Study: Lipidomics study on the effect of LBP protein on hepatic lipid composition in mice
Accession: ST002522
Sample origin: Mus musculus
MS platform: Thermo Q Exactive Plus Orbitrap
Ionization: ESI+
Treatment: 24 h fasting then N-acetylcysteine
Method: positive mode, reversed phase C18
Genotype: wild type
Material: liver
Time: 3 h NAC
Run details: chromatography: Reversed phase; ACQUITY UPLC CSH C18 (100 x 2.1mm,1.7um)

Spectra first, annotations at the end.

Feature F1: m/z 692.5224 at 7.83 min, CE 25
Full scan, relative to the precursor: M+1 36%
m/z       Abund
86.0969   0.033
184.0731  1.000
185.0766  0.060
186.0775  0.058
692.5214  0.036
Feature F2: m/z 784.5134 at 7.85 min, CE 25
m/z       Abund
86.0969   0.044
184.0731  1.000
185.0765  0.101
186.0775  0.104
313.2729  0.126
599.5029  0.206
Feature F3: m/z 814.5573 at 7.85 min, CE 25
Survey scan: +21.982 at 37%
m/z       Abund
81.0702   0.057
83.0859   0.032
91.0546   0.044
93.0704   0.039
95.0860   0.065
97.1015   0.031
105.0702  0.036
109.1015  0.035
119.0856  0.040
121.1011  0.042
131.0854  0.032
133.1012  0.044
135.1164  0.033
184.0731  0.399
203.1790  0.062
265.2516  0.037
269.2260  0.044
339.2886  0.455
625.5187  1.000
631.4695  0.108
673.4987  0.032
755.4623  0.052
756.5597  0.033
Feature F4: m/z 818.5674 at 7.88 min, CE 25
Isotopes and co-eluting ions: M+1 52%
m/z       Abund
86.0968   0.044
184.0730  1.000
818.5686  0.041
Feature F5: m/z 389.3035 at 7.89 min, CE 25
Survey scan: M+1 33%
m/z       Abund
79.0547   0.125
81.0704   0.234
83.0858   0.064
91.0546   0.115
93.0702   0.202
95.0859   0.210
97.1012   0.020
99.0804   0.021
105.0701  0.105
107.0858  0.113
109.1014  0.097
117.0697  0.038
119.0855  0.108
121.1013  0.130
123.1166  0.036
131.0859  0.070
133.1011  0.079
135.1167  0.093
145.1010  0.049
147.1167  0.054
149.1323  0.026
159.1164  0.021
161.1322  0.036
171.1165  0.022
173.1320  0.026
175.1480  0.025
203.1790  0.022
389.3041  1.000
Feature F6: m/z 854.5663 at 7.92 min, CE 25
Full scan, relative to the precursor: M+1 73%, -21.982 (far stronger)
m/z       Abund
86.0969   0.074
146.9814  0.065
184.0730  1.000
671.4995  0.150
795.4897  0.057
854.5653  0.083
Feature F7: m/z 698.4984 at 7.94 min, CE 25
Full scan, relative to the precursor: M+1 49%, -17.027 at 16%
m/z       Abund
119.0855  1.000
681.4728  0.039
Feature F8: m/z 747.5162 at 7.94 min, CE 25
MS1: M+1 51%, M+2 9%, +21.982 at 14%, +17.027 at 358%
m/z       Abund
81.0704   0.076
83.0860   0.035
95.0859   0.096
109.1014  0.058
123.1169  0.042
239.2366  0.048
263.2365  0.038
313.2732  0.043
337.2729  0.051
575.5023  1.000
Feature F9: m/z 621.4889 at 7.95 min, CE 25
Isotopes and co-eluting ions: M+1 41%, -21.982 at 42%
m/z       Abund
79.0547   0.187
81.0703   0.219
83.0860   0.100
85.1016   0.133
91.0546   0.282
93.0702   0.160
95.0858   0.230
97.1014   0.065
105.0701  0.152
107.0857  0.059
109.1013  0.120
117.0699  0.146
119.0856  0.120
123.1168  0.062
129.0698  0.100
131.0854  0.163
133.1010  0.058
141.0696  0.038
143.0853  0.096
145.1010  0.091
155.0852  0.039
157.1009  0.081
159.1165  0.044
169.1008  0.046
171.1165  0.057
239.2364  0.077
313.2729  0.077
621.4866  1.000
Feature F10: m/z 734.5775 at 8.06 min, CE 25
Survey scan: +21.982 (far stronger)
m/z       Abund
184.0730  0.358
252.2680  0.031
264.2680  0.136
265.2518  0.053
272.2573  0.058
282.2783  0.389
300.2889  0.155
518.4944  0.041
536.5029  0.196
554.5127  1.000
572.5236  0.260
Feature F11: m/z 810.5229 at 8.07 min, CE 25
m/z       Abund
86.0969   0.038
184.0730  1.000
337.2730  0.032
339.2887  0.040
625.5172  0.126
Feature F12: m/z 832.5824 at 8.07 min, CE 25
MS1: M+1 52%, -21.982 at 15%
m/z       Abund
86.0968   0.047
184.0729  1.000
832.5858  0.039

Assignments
F1 (692.5224): Lipid: PC 29:0 (C37H74NO8P, [M+H]+). Sum composition; the individual chains are not resolved.
Peak assignments: 692.5214 C37H75NO8P+ precursor | 184.0731 C5H15NO4P+
F2 (784.5134): Lipid PS 36:4 (C42H74NO10P, [M+H]+); chains and positions are not fixed.
Peak assignments: 599.5029 C39H67O4+ | 313.2729 C19H37O3+ | 184.0731 C5H15NO4P+ | 86.0969 C5H12N+
F3 (814.5573): Composition C44H81NO10P+; not identified further. Likely class: Glycerophospholipids.
Peak assignments: 631.4695 C35H68O7P+ | 339.2886 C21H39O3+ | 269.2260 C20H29+ | 203.1790 C15H23+ | 184.0731 C5H15NO4P+ | 133.1012 C10H13+ | 121.1011 C9H13+ | 119.0856 C9H11+ | 95.0860 C7H11+ | 91.0546 C7H7+ | 81.0702 C6H9+
F4 (818.5674): Likely formula C47H80NO8P ([M+H]+, ion C47H81NO8P+). Likely class: Glycerophospholipids.
Peak assignments: 818.5686 C47H81NO8P+ precursor | 184.0730 C5H15NO4P+ | 86.0968 C5H12N+
F5 (389.3035): Composition C25H41O3+; not identified further.
Peak assignments: 389.3041 C25H41O3+ precursor | 203.1790 C15H23+ | 175.1480 C13H19+ | 173.1320 C13H17+ | 171.1165 C13H15+ | 161.1322 C12H17+ | 159.1164 C12H15+ | 149.1323 C11H17+ | 147.1167 C11H15+ | 145.1010 C11H13+ | 135.1167 C10H15+ | 133.1011 C10H13+ | 131.0859 C10H11+ | 123.1166 C9H15+ | 121.1013 C9H13+ | 119.0855 C9H11+ | 117.0697 C9H9+ | 109.1014 C8H13+ | 107.0858 C8H11+ | 105.0701 C8H9+ | 99.0804 C6H11O+ | 97.1012 C7H13+ | 95.0859 C7H11+ | 93.0702 C7H9+ | 91.0546 C7H7+ | 83.0858 C6H11+ | 81.0704 C6H9+ | 79.0547 C6H7+
F6 (854.5663): Composition C48H82NNaO8P+; not identified further. Likely class: Glycerophospholipids.
Peak assignments: 854.5653 C48H82NNaO8P+ precursor | 146.9814 C2H5NaO4P+ | 86.0969 C5H12N+
F7 (698.4984): Best ion formula, uncertain: C42H68NO7+.
Peak assignments: 119.0855 C9H11+
F8 (747.5162): Likely formula C40H75O10P ([M+H]+, ion C40H76O10P+). Likely class: Glycerophospholipids.
Peak assignments: 575.5023 C37H67O4+ | 337.2729 C21H37O3+ | 313.2732 C19H37O3+ | 239.2366 C16H31O+ | 123.1169 C9H15+ | 109.1014 C8H13+ | 95.0859 C7H11+ | 81.0704 C6H9+
F9 (621.4889): Level 4: C41H65O4+.
Peak assignments: 621.4866 C41H65O4+ precursor | 313.2729 C19H37O3+ | 239.2364 C16H31O+ | 171.1165 C13H15+ | 169.1008 C13H13+ | 159.1165 C12H15+ | 157.1009 C12H13+ | 155.0852 C12H11+ | 145.1010 C11H13+ | 143.0853 C11H11+ | 141.0696 C11H9+ | 133.1010 C10H13+ | 131.0854 C10H11+ | 129.0698 C10H9+ | 123.1168 C9H15+ | 119.0856 C9H11+ | 117.0699 C9H9+ | 109.1013 C8H13+ | 107.0857 C8H11+ | 105.0701 C8H9+ | 97.1014 C7H13+ | 95.0858 C7H11+ | 93.0702 C7H9+ | 91.0546 C7H7+ | 85.1016 C6H13+ | 83.0860 C6H11+ | 81.0703 C6H9+ | 79.0547 C6H7+
F10 (734.5775): [M+H]+ of HexCer 34:0;O4, C40H79NO10; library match, given at the level the spectrum supports.
Peak assignments: 554.5127 C34H68NO4+ | 536.5029 C34H66NO3+ | 300.2889 C18H38NO2+ | 265.2518 C18H33O+ | 264.2680 C18H34N+
F11 (810.5229): Composition C44H77NO10P+; not identified further. Likely class: Glycerophospholipids.
Possible structures (probability): CCCCCCCCCCCCCCCC(=O)OCC(COP(=O)([O-])OCC[N+](C)(C)C)OC(=O)CCCC=CCC1C=CC(=O)C1=CC1OC1CCCCC as [M+H]+ (0.10) | CCCCCC(=O)C=CC=CCCCCCCCC(=O)OCC(COP(=O)(O)OCC[N+](C)(C)C)OC(=O)CCCCCCCCc1oc(CCC)c(C)c1C as [M+H]+ (0.09) | CCC=CCC(O)C=CC=CCCCCCCCC(=O)OC(COC(=O)CCCCCCCCc1oc(CCC)c(C)c1C)COP(=O)(O)OCC[N+](C)(C)C as [M+H]+ (0.07) | CCC=CCC=CC=CC(O)CCCCCCCC(=O)OC(COC(=O)CCCCCCCCc1oc(CCC)c(C)c1C)COP(=O)(O)OCC[N+](C)(C)C as [M+H]+ (0.07) | CCCCCC=CC=CC(=O)CCCCCCCC(=O)OCC(COP(=O)(O)OCC[N+](C)(C)C)OC(=O)CCCCCCCCc1oc(CCC)c(C)c1C as [M+H]+ (0.07) | not listed (0.60)
Peak assignments: 339.2887 C21H39O3+ | 184.0730 C5H15NO4P+
F12 (832.5824): Composition C46H84NNaO8P+; not identified further. Likely class: Glycerophospholipids. This ion alone may not settle the call.
Peak assignments: 832.5858 C46H84NNaO8P+ precursor | 86.0968 C5H12N+
